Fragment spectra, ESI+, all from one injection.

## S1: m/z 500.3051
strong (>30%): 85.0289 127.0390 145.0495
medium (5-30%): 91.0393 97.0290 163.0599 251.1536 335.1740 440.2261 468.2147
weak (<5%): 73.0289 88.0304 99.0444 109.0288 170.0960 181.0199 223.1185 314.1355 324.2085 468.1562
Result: C22H46NO11+; most likely C22H42O11 as [M+NH4]+. No structure assigned. Likely class: Fatty Acyls. Estimated probability 0.96. tR 6.1 min.
Annotated peaks: 163.0599 = C6H11O5+ | 145.0495 = C6H9O4+ | 127.0390 = C6H7O3+ | 109.0288 = C6H5O2+ | 97.0290 = C5H5O2+ | 91.0393 = C3H7O3+ | 85.0289 = C4H5O2+
Candidates for C22H42O11 [M+NH4]+, with the chance of each: decyl beta-maltopyranoside, CCCCCCCCCCOC1OC(CO)C(OC2OC(CO)C(O)C(O)C2O)C(O)C1O (0.09) | CCCCCCCCCCOC1OC(CO)C(O)C(O)C1OC1OC(CO)C(O)C(O)C1O (0.07) | something else (0.84)

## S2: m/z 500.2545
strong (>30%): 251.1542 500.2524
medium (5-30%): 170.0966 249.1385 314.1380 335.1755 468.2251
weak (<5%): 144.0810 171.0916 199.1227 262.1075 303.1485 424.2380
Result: The ion is C30H34N3O4+. Estimated probability 0.97. tR 6.1 min.
Annotated peaks: 500.2524 = C30H34N3O4+ (precursor) | 335.1755 = C21H23N2O2+ | 314.1380 = C18H20NO4+ | 251.1542 = C17H19N2+ | 249.1385 = C17H17N2+ | 170.0966 = C12H12N+

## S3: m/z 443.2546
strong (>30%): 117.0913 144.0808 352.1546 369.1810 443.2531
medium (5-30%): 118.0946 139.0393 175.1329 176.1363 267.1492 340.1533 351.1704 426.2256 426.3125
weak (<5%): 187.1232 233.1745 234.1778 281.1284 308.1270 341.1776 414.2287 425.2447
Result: C25H35N2O5+; most likely C25H34N2O5 as [M+H]+. No structure assigned. Estimated probability 0.95. tR 6.2 min.
Annotated peaks: 443.2531 = C25H35N2O5+ (precursor) | 425.2447 = C25H33N2O4+ (loss of H2O) | 414.2287 = C24H32NO5+ (loss of CH3N) | 369.1810 = C21H25N2O4+ (loss of C4H10O) | 281.1284 = C17H17N2O2+ | 267.1492 = C17H19N2O+ | 233.1745 = C12H25O4+ | 187.1232 = C12H15N2+ | 175.1329 = C9H19O3+ | 144.0808 = C10H10N+ | 139.0393 = C7H7O3+ | 117.0913 = C6H13O2+

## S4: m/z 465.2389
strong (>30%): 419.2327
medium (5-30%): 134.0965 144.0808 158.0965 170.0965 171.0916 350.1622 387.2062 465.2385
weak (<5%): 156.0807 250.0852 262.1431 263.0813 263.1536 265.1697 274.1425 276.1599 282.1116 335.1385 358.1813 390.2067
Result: C27H33N2O5+; most likely C27H32N2O5 as [M+H]+. No structure assigned. Estimated probability 0.94. tR 6.2 min.
Annotated peaks: 465.2385 = C27H33N2O5+ (precursor) | 419.2327 = C26H31N2O3+ (loss of CH2O2) | 390.2067 = C25H28NO3+ (loss of C2H5NO2) | 387.2062 = C25H27N2O2+ (loss of C2H6O3) | 171.0916 = C11H11N2+ | 170.0965 = C12H12N+ | 158.0965 = C11H12N+ | 144.0808 = C10H10N+ | 134.0965 = C9H12N+

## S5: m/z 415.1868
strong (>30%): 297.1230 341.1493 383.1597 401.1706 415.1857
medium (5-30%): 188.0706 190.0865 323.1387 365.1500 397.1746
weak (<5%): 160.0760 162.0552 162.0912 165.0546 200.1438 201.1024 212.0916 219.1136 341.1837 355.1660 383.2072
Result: C22H27N2O6+; most likely C22H26N2O6 as [M+H]+. No structure assigned. Likely class: Indoles and derivatives. Estimated probability 0.88. tR 6.2 min.
Annotated peaks: 415.1857 = C22H27N2O6+ (precursor) | 401.1706 = C21H25N2O6+ (loss of CH2) | 383.1597 = C21H23N2O5+ (loss of CH4O) | 365.1500 = C21H21N2O4+ (loss of CH6O2) | 341.1493 = C19H21N2O4+ (loss of C3H6O2) | 323.1387 = C19H19N2O3+ (loss of C3H8O3) | 297.1230 = C17H17N2O3+ | 201.1024 = C12H13N2O+ | 190.0865 = C11H12NO2+ | 188.0706 = C11H10NO2+ | 165.0546 = C9H9O3+ | 162.0912 = C10H12NO+

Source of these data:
Organism: Hedera canariensis
Instrument: Orbitrap Fusion
Setting: botanical garden, adult live plants
Material: leaf
Data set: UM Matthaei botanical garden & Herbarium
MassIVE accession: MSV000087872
